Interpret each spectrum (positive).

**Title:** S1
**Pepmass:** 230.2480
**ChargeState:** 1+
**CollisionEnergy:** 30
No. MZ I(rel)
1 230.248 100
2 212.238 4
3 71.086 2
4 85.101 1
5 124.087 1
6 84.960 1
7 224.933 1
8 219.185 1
The ion is C14H32NO+. Retention time: 42 s.
Assigned peaks: 71.086 C5H11+; 85.101 C6H13+; 212.238 C14H30N+ loss of H2O; 230.248 C14H32NO+ (precursor)

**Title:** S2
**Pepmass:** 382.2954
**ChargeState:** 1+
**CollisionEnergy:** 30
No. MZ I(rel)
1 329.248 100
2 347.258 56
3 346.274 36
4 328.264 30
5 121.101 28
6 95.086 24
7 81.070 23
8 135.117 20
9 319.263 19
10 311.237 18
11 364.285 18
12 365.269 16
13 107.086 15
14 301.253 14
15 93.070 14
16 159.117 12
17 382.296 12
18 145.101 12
The ion is C22H40NO4+. Retention time: 44 s.
Assigned peaks: 81.070 C6H9+; 93.070 C7H9+; 95.086 C7H11+; 107.086 C8H11+; 121.101 C9H13+; 135.117 C10H15+; 145.101 C11H13+; 159.117 C12H15+; 301.253 C21H33O+ loss of CH7NO3; 311.237 C22H31O+ loss of H9NO3; 319.263 C21H35O2+ loss of CH5NO2; 328.264 C22H34NO+ loss of 3 H2O; 329.248 C22H33O2+ loss of 2 H2O + NH3; 346.274 C22H36NO2+ loss of 2 H2O; 347.258 C22H35O3+ loss of H2O + NH3; 364.285 C22H38NO3+ loss of H2O; 365.269 C22H37O4+ loss of NH3; 382.296 C22H40NO4+ (precursor)

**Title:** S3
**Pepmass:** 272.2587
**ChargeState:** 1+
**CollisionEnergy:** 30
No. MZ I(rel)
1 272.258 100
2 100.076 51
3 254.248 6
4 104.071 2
Likely formula C16H33NO2 ([M+H]+, ion C16H34NO2+). Retention time: 44 s.
Possible structures for C16H33NO2 [M+H]+ (probability): 4-dodecyl-4-oxidomorpholin-4-ium, CCCCCCCCCCCC[N+]1([O-])CCOCC1, p=0.23; none of these, p=0.77
Assigned peaks: 100.076 C5H10NO+; 104.071 C4H10NO2+; 254.248 C16H32NO+ loss of H2O; 272.258 C16H34NO2+ (precursor)

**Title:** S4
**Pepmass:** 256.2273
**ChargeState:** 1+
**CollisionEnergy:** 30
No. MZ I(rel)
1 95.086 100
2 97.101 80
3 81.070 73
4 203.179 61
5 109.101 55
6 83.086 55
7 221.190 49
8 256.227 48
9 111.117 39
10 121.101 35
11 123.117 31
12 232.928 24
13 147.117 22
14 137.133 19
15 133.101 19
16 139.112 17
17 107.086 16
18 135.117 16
The ion is C15H30NO2+. Retention time: 43 s.
Assigned peaks: 81.070 C6H9+; 83.086 C6H11+; 95.086 C7H11+; 97.101 C7H13+; 107.086 C8H11+; 109.101 C8H13+; 111.117 C8H15+; 121.101 C9H13+; 123.117 C9H15+; 133.101 C10H13+; 135.117 C10H15+; 137.133 C10H17+; 139.112 C9H15O+; 203.179 C15H23+ loss of 2 H2O + NH3; 221.190 C15H25O+ loss of H2O + NH3; 256.227 C15H30NO2+ (precursor)

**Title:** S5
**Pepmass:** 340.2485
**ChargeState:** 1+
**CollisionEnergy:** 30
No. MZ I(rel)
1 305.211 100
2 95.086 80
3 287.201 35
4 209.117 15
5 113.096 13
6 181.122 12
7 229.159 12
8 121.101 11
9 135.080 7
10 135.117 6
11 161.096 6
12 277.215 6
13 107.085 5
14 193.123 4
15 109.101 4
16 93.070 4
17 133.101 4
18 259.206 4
The ion is C19H34NO4+. Retention time: 38 s.
Assigned peaks: 93.070 C7H9+; 95.086 C7H11+; 107.085 C8H11+; 109.101 C8H13+; 113.096 C7H13O+; 121.101 C9H13+; 135.080 C9H11O+; 135.117 C10H15+; 161.096 C11H13O+; 181.122 C11H17O2+; 193.123 C12H17O2+; 209.117 C12H17O3+; 229.159 C16H21O+; 287.201 C19H27O2+ loss of 2 H2O + NH3; 305.211 C19H29O3+ loss of H2O + NH3

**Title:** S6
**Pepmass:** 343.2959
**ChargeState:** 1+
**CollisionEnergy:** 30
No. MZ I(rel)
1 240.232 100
The ion is C19H39N2O3+. Retention time: 38 s.
Assigned peaks: 240.232 C15H30NO+

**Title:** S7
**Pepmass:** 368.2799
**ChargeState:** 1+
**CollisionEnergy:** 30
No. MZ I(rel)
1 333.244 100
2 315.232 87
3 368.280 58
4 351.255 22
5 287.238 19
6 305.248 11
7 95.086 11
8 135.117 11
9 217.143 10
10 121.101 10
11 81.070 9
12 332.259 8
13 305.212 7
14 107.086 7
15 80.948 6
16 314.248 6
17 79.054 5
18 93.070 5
Level 3: related to the [M+NH4]+ ion of Oxandrolone, CC12COC(=O)CC1CCC1C2CCC2(C)C1CCC2(C)O, with +C2H4O (+44.0262 Da). 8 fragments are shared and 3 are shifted. Ion C21H38NO4+, neutral C21H34O4. The formula is firmer than the structure. Retention time: 39 s.
Assigned peaks: 79.054 C6H7+; 81.070 C6H9+; 93.070 C7H9+; 95.086 C7H11+; 107.086 C8H11+; 121.101 C9H13+; 135.117 C10H15+; 315.232 C21H31O2+ loss of 2 H2O + NH3; 333.244 C21H33O3+ loss of H2O + NH3; 368.280 C21H38NO4+ (precursor)

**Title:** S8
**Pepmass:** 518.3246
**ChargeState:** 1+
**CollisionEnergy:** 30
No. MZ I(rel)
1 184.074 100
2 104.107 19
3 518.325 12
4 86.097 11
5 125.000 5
Lipid: LPC 18:3 (C26H48NO7P, [M+H]+). The chain is known only by its carbons and double bonds. Retention time: 46 s.
Assigned peaks: 86.097 C5H12N+; 104.107 C5H14NO+; 125.000 C2H6O4P+; 184.074 C5H15NO4P+; 518.325 C26H49NO7P+ (precursor)

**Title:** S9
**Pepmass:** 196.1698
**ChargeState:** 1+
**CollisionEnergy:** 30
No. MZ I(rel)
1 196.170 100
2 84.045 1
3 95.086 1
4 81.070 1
The ion is C12H22NO+. Retention time: 56 s.
Assigned peaks: 81.070 C6H9+; 84.045 C4H6NO+; 95.086 C7H11+; 196.170 C12H22NO+ (precursor)

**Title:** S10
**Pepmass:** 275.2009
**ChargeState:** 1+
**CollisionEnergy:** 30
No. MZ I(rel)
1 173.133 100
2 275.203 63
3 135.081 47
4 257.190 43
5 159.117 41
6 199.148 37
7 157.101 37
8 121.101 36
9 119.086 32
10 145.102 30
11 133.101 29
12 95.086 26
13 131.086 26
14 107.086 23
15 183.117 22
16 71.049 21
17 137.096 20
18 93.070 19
C18H26O2, [M+H]+: Nandrolone or an isomer (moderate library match). CC12CCC3C4CCC(=O)C=C4CCC3C1CCC2O Alternative with the same formula: (5alpha)-Estrane-3,17-dione (CC12CCC3C4CCC(=O)CC4CCC3C1CCC2=O). Retention time: 39 s.
Assigned peaks: 93.070 C7H9+; 95.086 C7H11+; 107.086 C8H11+; 119.086 C9H11+; 121.101 C9H13+; 131.086 C10H11+; 133.101 C10H13+; 135.081 C9H11O+; 145.102 C11H13+; 157.101 C12H13+; 159.117 C12H15+; 173.133 C13H17+; 199.148 C15H19+ loss of C3H8O2; 257.190 C18H25O+ loss of H2O; 275.203 C18H27O2+ (precursor)

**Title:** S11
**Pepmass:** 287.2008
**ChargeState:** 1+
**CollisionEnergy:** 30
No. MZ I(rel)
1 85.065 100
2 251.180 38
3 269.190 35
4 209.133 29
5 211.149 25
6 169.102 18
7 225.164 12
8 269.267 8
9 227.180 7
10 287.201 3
Likely formula C19H26O2 ([M+H]+, ion C19H27O2+). Retention time: 57 s.
Possible structures for C19H26O2 [M+H]+ (probability): CC12CCC3C(=CC=C4CC(O)CCC43C)C1CCC2=O, p=0.07; 19-Nor-4-hydroxyabieta-8,11,13-trien-7-one, CC(C)c1ccc2c(c1)C(=O)CC1C(C)(O)CCCC21C, p=0.04; none of these, p=0.89
Assigned peaks: 85.065 C5H9O+; 169.102 C13H13+; 209.133 C16H17+ loss of C3H10O2; 211.149 C16H19+ loss of C3H8O2; 225.164 C17H21+ loss of C2H6O2; 227.180 C17H23+ loss of C2H4O2; 251.180 C19H23+ loss of 2 H2O; 269.190 C19H25O+ loss of H2O; 287.201 C19H27O2+ (precursor)

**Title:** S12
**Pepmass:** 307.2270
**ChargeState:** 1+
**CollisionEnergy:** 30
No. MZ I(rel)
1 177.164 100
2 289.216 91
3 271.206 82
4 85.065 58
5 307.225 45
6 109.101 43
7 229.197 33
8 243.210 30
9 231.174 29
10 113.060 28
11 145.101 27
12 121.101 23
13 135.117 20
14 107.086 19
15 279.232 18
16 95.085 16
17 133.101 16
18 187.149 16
The ion is C19H31O3+. Retention time: 56 s.
Assigned peaks: 85.065 C5H9O+; 95.085 C7H11+; 107.086 C8H11+; 109.101 C8H13+; 113.060 C6H9O2+; 121.101 C9H13+; 133.101 C10H13+; 135.117 C10H15+; 145.101 C11H13+; 177.164 C13H21+; 187.149 C14H19+; 231.174 C16H23O+ loss of C3H8O2; 243.210 C18H27+ loss of CH2O2 + H2O; 271.206 C19H27O+ loss of 2 H2O; 279.232 C18H31O2+ loss of CO; 289.216 C19H29O2+ loss of H2O; 307.225 C19H31O3+ (precursor)

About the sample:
Sample origin: Arabidopsis thaliana
Instrument: Thermo Q Exactive HF hybrid Orbitrap
Sample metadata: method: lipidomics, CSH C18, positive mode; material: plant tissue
Title: Arabidopsis Nit1 knockout metabolomics
